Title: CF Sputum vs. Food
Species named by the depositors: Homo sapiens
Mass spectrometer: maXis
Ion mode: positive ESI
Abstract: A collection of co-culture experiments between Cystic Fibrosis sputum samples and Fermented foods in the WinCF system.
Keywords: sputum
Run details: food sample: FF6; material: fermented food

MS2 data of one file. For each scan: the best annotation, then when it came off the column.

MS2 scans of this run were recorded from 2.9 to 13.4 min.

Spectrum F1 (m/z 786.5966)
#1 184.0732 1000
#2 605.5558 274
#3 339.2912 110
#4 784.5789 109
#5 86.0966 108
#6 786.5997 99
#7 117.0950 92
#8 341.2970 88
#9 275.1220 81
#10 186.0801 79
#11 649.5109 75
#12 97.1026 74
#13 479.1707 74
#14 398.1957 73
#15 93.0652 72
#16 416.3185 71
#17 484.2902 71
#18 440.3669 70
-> Lipid: PC 36:2 (C44H84NO8P, [M+H]+). Only the total of carbons and double bonds is known. RT = 6.9 min

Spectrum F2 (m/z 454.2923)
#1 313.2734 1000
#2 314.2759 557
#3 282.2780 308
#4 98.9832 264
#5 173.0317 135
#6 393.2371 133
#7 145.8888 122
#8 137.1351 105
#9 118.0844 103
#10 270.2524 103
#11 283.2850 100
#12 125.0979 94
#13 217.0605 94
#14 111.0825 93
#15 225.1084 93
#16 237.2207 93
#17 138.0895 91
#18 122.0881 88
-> LPE 16:0, C21H44NO7P, [M+H]+; lysophosphatidylethanolamine by its class-specific fragments. The spectrum gives chain length, not branching or attachment site. RT = 6.7 min

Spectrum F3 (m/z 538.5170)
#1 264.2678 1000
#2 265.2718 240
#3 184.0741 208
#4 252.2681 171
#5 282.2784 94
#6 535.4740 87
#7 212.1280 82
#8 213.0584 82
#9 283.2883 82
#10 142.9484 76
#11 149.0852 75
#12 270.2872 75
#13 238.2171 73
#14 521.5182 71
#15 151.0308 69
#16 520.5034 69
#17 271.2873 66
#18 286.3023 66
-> Head-group and chain ions give ceramide: Cer 18:1;O2/16:0, C34H67NO3, [M+H]+. RT = 7.9 min

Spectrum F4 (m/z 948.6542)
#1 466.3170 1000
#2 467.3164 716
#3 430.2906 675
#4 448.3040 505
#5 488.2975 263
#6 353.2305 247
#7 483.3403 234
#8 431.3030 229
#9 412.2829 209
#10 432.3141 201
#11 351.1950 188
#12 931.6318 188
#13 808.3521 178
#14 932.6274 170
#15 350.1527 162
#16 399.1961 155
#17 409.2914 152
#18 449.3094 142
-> Ion formula C52H90N3O12+; adduct and structure open. This ion alone may not settle the call. RT = 5.0 min

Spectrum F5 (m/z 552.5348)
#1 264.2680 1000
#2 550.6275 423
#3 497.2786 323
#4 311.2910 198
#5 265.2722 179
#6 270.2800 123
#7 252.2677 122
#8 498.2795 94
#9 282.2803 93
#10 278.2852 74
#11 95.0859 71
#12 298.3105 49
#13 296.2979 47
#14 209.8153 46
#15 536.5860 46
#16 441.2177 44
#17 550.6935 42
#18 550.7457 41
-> ceramide; Cer 18:1;O2/17:0; C35H69NO3; [M+H]+. RT = 11.0 min

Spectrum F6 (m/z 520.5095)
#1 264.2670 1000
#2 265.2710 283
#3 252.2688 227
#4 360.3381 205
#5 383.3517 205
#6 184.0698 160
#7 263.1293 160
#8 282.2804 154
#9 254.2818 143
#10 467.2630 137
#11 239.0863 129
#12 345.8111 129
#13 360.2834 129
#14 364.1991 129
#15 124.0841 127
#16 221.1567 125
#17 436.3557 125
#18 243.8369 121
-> Lipid: Cer 18:1;O2/16:0 (C34H67NO3, [M+H-H2O]+). RT = 8.6 min

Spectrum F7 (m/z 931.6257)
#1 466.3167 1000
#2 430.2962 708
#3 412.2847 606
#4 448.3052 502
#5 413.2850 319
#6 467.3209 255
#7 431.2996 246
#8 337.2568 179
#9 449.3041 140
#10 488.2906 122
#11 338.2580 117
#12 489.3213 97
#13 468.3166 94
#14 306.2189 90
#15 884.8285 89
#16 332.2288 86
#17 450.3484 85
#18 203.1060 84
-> Ion formula C52H87N2O12+; adduct and structure open. RT = 5.1 min

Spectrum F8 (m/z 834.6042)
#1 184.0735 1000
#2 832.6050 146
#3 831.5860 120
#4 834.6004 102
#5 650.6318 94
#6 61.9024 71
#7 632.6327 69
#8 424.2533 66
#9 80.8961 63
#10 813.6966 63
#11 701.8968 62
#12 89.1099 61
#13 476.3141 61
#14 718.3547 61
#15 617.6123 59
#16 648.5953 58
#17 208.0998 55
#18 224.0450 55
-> [M+H]+ of PC 40:6, C48H84NO8P (rule-based lipid annotation). Sum composition; the individual chains are not resolved. RT = 12.3 min

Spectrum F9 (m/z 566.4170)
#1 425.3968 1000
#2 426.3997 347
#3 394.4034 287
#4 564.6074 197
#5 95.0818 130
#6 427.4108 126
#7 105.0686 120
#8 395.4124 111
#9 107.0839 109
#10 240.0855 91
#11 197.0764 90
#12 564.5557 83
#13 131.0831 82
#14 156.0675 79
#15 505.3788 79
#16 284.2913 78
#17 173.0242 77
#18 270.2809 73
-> lysophosphatidylethanolamine; LPE 24:0; C29H60NO7P; [M+H]+. Branching and the place of the chain on the backbone are not determined. RT = 9.9 min

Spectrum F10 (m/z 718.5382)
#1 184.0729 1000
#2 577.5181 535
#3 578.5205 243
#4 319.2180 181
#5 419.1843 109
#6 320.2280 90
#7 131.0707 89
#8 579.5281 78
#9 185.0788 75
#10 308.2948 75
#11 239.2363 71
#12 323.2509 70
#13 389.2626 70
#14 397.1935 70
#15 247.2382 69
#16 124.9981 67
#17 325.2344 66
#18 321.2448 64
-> Ion formula C39H77NO8P+; adduct and structure open. RT = 7.6 min

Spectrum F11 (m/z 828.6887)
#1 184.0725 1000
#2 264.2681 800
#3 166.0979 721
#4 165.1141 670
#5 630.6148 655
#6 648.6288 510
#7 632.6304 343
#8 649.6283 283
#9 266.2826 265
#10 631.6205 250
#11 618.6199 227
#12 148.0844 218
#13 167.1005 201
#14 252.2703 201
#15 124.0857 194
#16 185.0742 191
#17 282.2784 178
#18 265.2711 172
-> Lipid: PC O-40:2 (C48H94NO7P, [M+H]+). RT = 11.7 min
